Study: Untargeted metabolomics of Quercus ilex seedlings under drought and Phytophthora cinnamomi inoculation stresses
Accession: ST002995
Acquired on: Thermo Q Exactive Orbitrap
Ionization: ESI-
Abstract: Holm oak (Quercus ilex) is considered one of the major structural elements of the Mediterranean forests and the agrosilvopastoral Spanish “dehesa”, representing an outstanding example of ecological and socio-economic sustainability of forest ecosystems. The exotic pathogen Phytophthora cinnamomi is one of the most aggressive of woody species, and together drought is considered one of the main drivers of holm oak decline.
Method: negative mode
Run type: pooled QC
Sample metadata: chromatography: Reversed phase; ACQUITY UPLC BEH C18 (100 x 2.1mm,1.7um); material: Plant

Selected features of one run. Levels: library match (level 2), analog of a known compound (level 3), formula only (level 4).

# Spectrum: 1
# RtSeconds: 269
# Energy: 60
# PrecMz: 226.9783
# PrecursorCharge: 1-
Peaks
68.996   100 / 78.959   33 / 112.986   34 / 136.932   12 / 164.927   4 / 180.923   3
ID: Composition C4HF6O4-; not identified further. Class: Carboxylic acids and derivatives.
Peak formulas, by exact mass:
  68.996 CF3-
  112.986 C2F3O2-

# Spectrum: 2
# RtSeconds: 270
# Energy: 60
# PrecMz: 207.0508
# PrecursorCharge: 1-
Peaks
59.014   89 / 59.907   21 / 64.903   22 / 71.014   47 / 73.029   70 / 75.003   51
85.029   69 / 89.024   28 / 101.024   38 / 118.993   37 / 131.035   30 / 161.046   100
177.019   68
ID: Composition C7H11O7-; not identified further.
Peak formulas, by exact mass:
  59.014 C2H3O2-
  71.014 C3H3O2-
  73.029 C3H5O2-
  85.029 C4H5O2-
  89.024 C3H5O3-
  101.024 C4H5O3-
  131.035 C5H7O4-
  161.046 C6H9O5-

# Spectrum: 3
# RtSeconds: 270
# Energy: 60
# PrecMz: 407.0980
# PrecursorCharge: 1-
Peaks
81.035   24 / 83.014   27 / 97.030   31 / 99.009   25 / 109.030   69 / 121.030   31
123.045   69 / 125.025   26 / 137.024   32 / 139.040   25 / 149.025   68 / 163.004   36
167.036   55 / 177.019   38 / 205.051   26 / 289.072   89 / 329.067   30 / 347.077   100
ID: Composition C19H19O10-; not identified further.
Peak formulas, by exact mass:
  81.035 C5H5O-
  83.014 C4H3O2-
  97.030 C5H5O2-
  99.009 C4H3O3-
  109.030 C6H5O2-
  121.030 C7H5O2-
  123.045 C7H7O2-
  125.025 C6H5O3-
  137.024 C7H5O3-
  139.040 C7H7O3-
  149.025 C8H5O3-
  167.036 C8H7O4-
  177.019 C9H5O4-
  205.051 C11H9O4-
  289.072 C15H13O6-
  329.067 C17H13O7-
  347.077 C17H15O8-

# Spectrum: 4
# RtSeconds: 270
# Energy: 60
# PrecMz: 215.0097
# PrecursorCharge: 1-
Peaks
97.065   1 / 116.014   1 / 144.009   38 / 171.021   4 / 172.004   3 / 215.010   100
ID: C10H3N2O4-; most likely C10H4N2O4 as [M-H]-. No structure assigned.
Possible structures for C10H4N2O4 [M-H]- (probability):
  49% pyrrolo[3,4-f]isoindole-1,3,5,7-tetrone, O=c1[nH]c(=O)c2cc3c(=O)[nH]c(=O)c3cc12
  11% pyrrolo[3,4-e]isoindole-1,3,6,8-tetrone, O=c1[nH]c(=O)c2c1ccc1c(=O)[nH]c(=O)c12
  4% 3,5-diiminofuro[3,4-f][2]benzofuran-1,7-dione, N=c1oc(=O)c2cc3c(=O)oc(=N)c3cc12
  36% something else

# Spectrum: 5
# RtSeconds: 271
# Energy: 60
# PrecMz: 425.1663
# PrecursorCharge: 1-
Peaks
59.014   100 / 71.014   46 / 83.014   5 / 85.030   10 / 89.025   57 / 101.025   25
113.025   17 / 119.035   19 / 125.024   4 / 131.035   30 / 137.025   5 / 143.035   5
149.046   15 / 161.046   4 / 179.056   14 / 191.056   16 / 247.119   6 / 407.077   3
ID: Composition C17H29O12-; not identified further.
Peak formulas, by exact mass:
  59.014 C2H3O2-
  71.014 C3H3O2-
  83.014 C4H3O2-
  85.030 C4H5O2-
  89.025 C3H5O3-
  101.025 C4H5O3-
  113.025 C5H5O3-
  119.035 C4H7O4-
  131.035 C5H7O4-
  137.025 C7H5O3-
  143.035 C6H7O4-
  149.046 C5H9O5-
  161.046 C6H9O5-
  179.056 C6H11O6-
  191.056 C7H11O6-
  247.119 C11H19O6-

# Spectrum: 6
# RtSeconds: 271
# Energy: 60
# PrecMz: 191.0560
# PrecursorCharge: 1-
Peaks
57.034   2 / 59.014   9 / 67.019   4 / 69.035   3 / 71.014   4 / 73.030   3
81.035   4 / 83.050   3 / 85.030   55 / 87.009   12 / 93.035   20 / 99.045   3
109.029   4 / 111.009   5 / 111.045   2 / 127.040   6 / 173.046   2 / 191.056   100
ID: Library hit: Quinic acid; C7H12O6; [M-H]-; O=C(O)C1(O)CC(O)C(O)C(O)C1. Compound class: Organic oxygen compounds > Organooxygen compounds. Possibly an in-source product of 5.
Peak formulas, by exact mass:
  57.034 C3H5O-
  59.014 C2H3O2- acetate or sugar cross-ring ion
  67.019 C4H3O-
  69.035 C4H5O-
  71.014 C3H3O2-
  73.030 C3H5O2-
  81.035 C5H5O-
  83.050 C5H7O-
  85.030 C4H5O2-
  87.009 C3H3O3-
  93.035 C6H5O-
  99.045 C5H7O2-
  109.029 C6H5O2-
  111.045 C6H7O2-
  127.040 C6H7O3-
  173.046 C7H9O5-
  191.056 C7H11O6- (precursor)

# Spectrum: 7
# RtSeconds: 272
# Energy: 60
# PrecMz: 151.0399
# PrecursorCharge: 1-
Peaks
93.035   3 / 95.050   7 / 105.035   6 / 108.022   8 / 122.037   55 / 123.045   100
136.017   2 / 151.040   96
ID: Composition C8H7O3-; not identified further.
Peak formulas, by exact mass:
  95.050 C6H7O-
  105.035 C7H5O-
  122.037 C7H6O2-•
  123.045 C7H7O2-
  151.040 C8H7O3- (precursor)

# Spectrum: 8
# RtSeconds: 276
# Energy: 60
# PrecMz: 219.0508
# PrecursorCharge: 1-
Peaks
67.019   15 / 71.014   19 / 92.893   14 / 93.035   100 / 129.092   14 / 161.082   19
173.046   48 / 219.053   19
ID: Composition C8H11O7-; not identified further.
Peak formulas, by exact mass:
  67.019 C4H3O-
  71.014 C3H3O2-
  93.035 C6H5O-
  173.046 C7H9O5-
  219.053 C8H11O7- (precursor)

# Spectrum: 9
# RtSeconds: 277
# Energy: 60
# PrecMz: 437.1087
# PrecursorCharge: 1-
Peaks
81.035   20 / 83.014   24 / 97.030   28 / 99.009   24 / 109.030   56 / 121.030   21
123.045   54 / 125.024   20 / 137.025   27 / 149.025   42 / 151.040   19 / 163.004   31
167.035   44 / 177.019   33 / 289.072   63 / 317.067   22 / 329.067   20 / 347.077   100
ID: Composition C20H21O11-; not identified further.
Peak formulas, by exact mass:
  81.035 C5H5O-
  83.014 C4H3O2-
  97.030 C5H5O2-
  99.009 C4H3O3-
  109.030 C6H5O2-
  121.030 C7H5O2-
  123.045 C7H7O2-
  125.024 C6H5O3-
  137.025 C7H5O3-
  149.025 C8H5O3-
  151.040 C8H7O3-
  167.035 C8H7O4-
  177.019 C9H5O4-
  289.072 C15H13O6-
  317.067 C16H13O7-
  329.067 C17H13O7-
  347.077 C17H15O8-

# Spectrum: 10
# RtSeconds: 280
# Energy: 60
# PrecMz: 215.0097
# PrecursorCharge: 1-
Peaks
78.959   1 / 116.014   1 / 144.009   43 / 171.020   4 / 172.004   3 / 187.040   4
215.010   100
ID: C10H3N2O4-; most likely C10H4N2O4 as [M-H]-. No structure assigned.
Possible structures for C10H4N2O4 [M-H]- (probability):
  49% pyrrolo[3,4-f]isoindole-1,3,5,7-tetrone, O=c1[nH]c(=O)c2cc3c(=O)[nH]c(=O)c3cc12
  11% pyrrolo[3,4-e]isoindole-1,3,6,8-tetrone, O=c1[nH]c(=O)c2c1ccc1c(=O)[nH]c(=O)c12
  4% 3,5-diiminofuro[3,4-f][2]benzofuran-1,7-dione, N=c1oc(=O)c2cc3c(=O)oc(=N)c3cc12
  36% something else

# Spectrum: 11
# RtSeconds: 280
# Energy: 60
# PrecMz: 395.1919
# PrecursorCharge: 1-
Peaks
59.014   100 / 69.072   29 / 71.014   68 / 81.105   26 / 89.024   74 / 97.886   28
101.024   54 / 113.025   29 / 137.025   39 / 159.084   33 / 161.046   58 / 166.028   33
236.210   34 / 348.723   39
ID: Composition C17H31O10-; not identified further.
Peak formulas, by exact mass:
  59.014 C2H3O2-
  69.072 C5H9-
  71.014 C3H3O2-
  89.024 C3H5O3-
  101.024 C4H5O3-
  113.025 C5H5O3-
  137.025 C7H5O3-
  161.046 C6H9O5-
  166.028 C8H6O4-•

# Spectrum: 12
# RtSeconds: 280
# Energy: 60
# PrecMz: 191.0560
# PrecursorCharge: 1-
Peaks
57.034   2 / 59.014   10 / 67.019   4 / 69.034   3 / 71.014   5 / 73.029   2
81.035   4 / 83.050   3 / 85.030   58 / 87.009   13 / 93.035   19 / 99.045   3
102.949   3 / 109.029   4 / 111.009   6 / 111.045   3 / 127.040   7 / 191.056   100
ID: [M-H]- of Quinic acid (C7H12O6); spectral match. O=C(O)C1(O)CC(O)C(O)C(O)C1.
Peak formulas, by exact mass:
  57.034 C3H5O-
  59.014 C2H3O2- acetate or sugar cross-ring ion
  67.019 C4H3O-
  69.034 C4H5O-
  71.014 C3H3O2-
  73.029 C3H5O2-
  81.035 C5H5O-
  83.050 C5H7O-
  85.030 C4H5O2-
  87.009 C3H3O3-
  93.035 C6H5O-
  99.045 C5H7O2-
  109.029 C6H5O2-
  111.045 C6H7O2-
  127.040 C6H7O3-
  191.056 C7H11O6- (precursor)

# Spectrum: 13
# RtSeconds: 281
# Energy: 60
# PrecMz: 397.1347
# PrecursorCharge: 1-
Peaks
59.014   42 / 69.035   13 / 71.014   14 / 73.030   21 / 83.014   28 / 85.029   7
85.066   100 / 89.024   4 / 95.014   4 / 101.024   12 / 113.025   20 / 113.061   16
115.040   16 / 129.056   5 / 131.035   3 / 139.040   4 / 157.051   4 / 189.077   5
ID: Composition C15H25O12-; not identified further.
Peak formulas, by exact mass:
  59.014 C2H3O2-
  69.035 C4H5O-
  71.014 C3H3O2-
  73.030 C3H5O2-
  83.014 C4H3O2-
  85.029 C4H5O2-
  85.066 C5H9O-
  101.024 C4H5O3-
  113.025 C5H5O3-
  113.061 C6H9O2-
  115.040 C5H7O3-
  129.056 C6H9O3-
  157.051 C7H9O4-
  189.077 C8H13O5-

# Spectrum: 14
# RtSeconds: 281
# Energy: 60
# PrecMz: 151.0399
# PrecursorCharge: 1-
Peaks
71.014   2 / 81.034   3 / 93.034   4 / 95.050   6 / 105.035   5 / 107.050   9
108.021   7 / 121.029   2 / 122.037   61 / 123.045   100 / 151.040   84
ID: Composition C8H7O3-; not identified further. Possibly formed in the source.
Peak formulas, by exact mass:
  95.050 C6H7O-
  105.035 C7H5O-
  107.050 C7H7O-
  122.037 C7H6O2-•
  123.045 C7H7O2-
  151.040 C8H7O3- (precursor)

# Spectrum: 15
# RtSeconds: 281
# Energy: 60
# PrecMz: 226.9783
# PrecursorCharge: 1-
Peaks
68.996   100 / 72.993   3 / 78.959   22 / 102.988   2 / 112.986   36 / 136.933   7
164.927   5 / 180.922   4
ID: Composition C4HF6O4-; not identified further. Class: Carboxylic acids and derivatives.
Peak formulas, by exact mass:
  68.996 CF3-
  112.986 C2F3O2-

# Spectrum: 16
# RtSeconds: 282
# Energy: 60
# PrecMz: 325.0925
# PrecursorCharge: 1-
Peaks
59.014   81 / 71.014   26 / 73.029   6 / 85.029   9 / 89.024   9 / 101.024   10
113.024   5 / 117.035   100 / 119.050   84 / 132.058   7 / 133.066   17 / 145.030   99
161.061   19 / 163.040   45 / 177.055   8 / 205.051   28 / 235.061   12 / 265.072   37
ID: Composition C15H17O8-; not identified further. Class: Cinnamic acids and derivatives.
Peak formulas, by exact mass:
  59.014 C2H3O2-
  71.014 C3H3O2-
  73.029 C3H5O2-
  85.029 C4H5O2-
  89.024 C3H5O3-
  101.024 C4H5O3-
  113.024 C5H5O3-
  117.035 C8H5O-
  119.050 C8H7O-
  133.066 C9H9O-
  145.030 C9H5O2-
  161.061 C10H9O2-
  163.040 C9H7O3-
  177.055 C10H9O3-
  205.051 C11H9O4-
  235.061 C12H11O5-
  265.072 C13H13O6-

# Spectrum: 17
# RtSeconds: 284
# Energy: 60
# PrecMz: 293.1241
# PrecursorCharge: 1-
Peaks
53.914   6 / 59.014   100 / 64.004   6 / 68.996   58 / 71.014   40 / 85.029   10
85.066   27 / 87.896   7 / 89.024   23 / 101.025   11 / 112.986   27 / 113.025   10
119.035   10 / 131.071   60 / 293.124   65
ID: C12H21O8-; most likely C12H22O8 as [M-H]-. No structure assigned.
Peak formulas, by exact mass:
  59.014 C2H3O2-
  71.014 C3H3O2-
  85.029 C4H5O2-
  85.066 C5H9O-
  89.024 C3H5O3-
  101.025 C4H5O3-
  113.025 C5H5O3-
  119.035 C4H7O4-
  131.071 C6H11O3-
  293.124 C12H21O8- (precursor)

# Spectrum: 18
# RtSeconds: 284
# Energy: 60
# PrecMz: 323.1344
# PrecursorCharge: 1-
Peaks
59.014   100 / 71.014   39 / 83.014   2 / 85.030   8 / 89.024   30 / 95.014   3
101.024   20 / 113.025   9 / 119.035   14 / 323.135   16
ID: Composition C13H23O9-; not identified further.
Peak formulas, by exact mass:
  59.014 C2H3O2-
  71.014 C3H3O2-
  85.030 C4H5O2-
  89.024 C3H5O3-
  101.024 C4H5O3-
  113.025 C5H5O3-
  119.035 C4H7O4-
  323.135 C13H23O9- (precursor)

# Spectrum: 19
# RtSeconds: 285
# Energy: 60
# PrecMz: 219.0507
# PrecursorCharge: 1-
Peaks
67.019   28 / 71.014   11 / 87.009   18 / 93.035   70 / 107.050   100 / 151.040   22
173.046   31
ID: Composition C8H11O7-; not identified further.
Peak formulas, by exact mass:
  67.019 C4H3O-
  71.014 C3H3O2-
  87.009 C3H3O3-
  93.035 C6H5O-
  107.050 C7H7O-
  173.046 C7H9O5-

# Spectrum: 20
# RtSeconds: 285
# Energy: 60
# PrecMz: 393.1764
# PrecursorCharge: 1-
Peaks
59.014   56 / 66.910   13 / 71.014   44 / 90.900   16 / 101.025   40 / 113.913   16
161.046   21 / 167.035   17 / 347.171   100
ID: Composition C17H29O10-; not identified further.
Peak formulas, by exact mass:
  59.014 C2H3O2-
  71.014 C3H3O2-
  101.025 C4H5O3-
  161.046 C6H9O5-
  167.035 C8H7O4-
  347.171 C16H27O8-
